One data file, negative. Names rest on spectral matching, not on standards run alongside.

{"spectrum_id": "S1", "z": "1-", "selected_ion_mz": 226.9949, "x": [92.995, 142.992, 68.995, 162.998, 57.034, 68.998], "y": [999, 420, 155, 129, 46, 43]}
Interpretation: The ion is C5H2F7O2-. Confidence 0.99. RT 7.3 min. Energy setting: 35.
Annotated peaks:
- 68.995 = CF3- (C4H2F4O2 lost)
- 92.995 = C3F3- (C2H2F4O2 lost)
- 142.992 = C4F5- (CH2F2O2 lost)
- 162.998 = C4HF6- (CHFO2 lost)

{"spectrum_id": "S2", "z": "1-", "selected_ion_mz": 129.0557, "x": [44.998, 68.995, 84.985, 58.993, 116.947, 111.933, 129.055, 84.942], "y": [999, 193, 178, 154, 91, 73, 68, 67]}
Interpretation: The ion is C6H9O3-. Confidence 0.99. RT 7.2 min. Energy setting: 35.
Annotated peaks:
- 44.998 = CHO2- (C5H8O lost)
- 129.055 = C6H9O3- (precursor)

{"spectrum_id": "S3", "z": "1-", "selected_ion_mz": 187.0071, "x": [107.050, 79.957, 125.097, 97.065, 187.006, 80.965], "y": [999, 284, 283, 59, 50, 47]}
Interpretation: Likely formula C7H8O4S ([M-H]-, ion C7H7O4S-). Class: Organic sulfuric acids and derivatives. Confidence 0.99. RT 7.3 min. Energy setting: 35.
Possible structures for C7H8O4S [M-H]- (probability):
- o-cresol sulfate, Cc1ccccc1OS(=O)(=O)O 0.10
- p-Cresol sulfate, Cc1ccc(OS(=O)(=O)O)cc1 0.09
- (3-methylphenyl) hydrogen sulfate, Cc1cccc(OS(=O)(=O)O)c1 0.04
- something else 0.77
Annotated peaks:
- 80.965 = HO3S- (C7H6O lost)
- 107.050 = C7H7O- (SO3 lost)
- 187.006 = C7H7O4S- (precursor)

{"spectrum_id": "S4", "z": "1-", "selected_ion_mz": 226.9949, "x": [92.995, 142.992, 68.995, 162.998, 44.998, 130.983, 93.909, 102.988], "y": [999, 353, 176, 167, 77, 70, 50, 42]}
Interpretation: The ion is C5H2F7O2-. Confidence 0.99. RT 7.3 min. Energy setting: 35.
Annotated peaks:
- 44.998 = CHO2- (C4HF7 lost)
- 68.995 = CF3- (C4H2F4O2 lost)
- 92.995 = C3F3- (C2H2F4O2 lost)
- 142.992 = C4F5- (CH2F2O2 lost)
- 162.998 = C4HF6- (CHFO2 lost)

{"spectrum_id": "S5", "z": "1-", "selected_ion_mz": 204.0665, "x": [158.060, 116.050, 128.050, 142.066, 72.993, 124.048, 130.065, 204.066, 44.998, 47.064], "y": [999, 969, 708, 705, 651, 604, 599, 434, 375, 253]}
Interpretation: [M-H]- of C11H11NO3. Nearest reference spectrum Indolelactic acid, O=C(O)C(O)Cc1c[nH]c2ccccc12; the fit is partial, so an isomer is as likely. (Indoles and derivatives). RT 7.1 min. Energy setting: 35.
Annotated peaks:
- 44.998 = CHO2- (C10H9NO lost)
- 72.993 = C2HO3- (C9H9N lost)
- 116.050 = C8H6N- (C3H4O3 lost)
- 128.050 = C9H6N- (C2H4O3 lost)
- 130.065 = C9H8N- (C2H2O3 lost)
- 142.066 = C10H8N- (CH2O3 lost)
- 158.060 = C10H8NO- (CH2O2 lost)
- 204.066 = C11H10NO3- (precursor)

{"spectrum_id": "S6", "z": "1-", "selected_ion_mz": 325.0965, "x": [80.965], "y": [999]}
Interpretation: Likely formula C12H22O8S ([M-H]-, ion C12H21O8S-). Class: Fatty Acyls. Confidence 0.98. RT 7.4 min. Energy setting: 35.
Annotated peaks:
- 80.965 = HO3S-

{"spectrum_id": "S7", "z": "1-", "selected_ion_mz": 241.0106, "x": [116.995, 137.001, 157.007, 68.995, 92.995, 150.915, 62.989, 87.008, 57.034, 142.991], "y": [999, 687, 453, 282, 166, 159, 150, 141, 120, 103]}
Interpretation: The ion is C6H4F7O2-. Confidence 1.00. RT 7.3 min. Energy setting: 35.
Annotated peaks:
- 62.989 = CFO2- (C5H4F6 lost)
- 68.995 = CF3- (C5H4F4O2 lost)
- 92.995 = C3F3- (C3H4F4O2 lost)
- 116.995 = C5F3- (CH4F4O2 lost)
- 137.001 = C5HF4- (CH3F3O2 lost)
- 142.991 = C4F5- (C2H4F2O2 lost)
- 157.007 = C5H2F5- (CH2F2O2 lost)

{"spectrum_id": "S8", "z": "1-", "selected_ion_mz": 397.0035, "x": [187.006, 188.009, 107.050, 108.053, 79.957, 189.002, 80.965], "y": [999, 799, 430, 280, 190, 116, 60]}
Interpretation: The ion is C14H14NaO8S2-. Another ion of the same compound would help confirm this. Confidence 0.96. RT 7.4 min. Energy setting: 35.
Annotated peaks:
- 80.965 = HO3S-
- 107.050 = C7H7O-
- 187.006 = C7H7O4S-

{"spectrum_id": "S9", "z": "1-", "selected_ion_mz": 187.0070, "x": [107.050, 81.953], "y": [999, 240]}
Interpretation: Likely formula C7H8O4S ([M-H]-, ion C7H7O4S-). Class: Organic sulfuric acids and derivatives. Confidence 1.00. RT 7.3 min. Energy setting: 35.
Possible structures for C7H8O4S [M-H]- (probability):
- p-Cresol sulfate, Cc1ccc(OS(=O)(=O)O)cc1 0.18
- o-cresol sulfate, Cc1ccccc1OS(=O)(=O)O 0.10
- (3-methylphenyl) hydrogen sulfate, Cc1cccc(OS(=O)(=O)O)c1 0.09
- something else 0.63
Annotated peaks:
- 107.050 = C7H7O- (SO3 lost)

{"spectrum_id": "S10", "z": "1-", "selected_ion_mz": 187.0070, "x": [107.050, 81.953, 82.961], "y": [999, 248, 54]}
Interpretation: Likely formula C7H8O4S ([M-H]-, ion C7H7O4S-). Class: Organic sulfuric acids and derivatives. Confidence 1.00. RT 7.4 min. Energy setting: 35.
Possible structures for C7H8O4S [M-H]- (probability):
- p-Cresol sulfate, Cc1ccc(OS(=O)(=O)O)cc1 0.18
- o-cresol sulfate, Cc1ccccc1OS(=O)(=O)O 0.10
- (3-methylphenyl) hydrogen sulfate, Cc1cccc(OS(=O)(=O)O)c1 0.09
- something else 0.63
Annotated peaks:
- 107.050 = C7H7O- (SO3 lost)

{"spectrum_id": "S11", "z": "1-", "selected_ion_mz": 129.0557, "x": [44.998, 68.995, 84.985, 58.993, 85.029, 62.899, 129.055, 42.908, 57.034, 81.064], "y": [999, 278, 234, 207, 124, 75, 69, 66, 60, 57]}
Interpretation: The ion is C6H9O3-. Confidence 0.99. RT 7.3 min. Energy setting: 35.
Annotated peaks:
- 44.998 = CHO2- (C5H8O lost)
- 57.034 = C3H5O- (C3H4O2 lost)
- 85.029 = C4H5O2- (C2H4O lost)
- 129.055 = C6H9O3- (precursor)

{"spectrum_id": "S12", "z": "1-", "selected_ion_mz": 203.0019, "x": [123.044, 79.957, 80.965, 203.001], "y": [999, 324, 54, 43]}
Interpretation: Likely formula C7H8O5S ([M-H]-, ion C7H7O5S-). Class: Organic sulfuric acids and derivatives. Confidence 1.00. RT 7.2 min. Energy setting: 35.
Annotated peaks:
- 80.965 = HO3S- (C7H6O2 lost)
- 123.044 = C7H7O2- (SO3 lost)
- 203.001 = C7H7O5S- (precursor)

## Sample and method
Species: Homo sapiens
Instrument: Thermo Orbitrap Fusion Lumos Tribrid
Time: day 28 after CAR T infusion
Material: bone marrow serum
Clinical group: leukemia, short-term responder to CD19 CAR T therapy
Treatment: CD19 CAR T cell therapy
Method: reversed-phase negative
Sample: outcome: Short term responders
Dataset: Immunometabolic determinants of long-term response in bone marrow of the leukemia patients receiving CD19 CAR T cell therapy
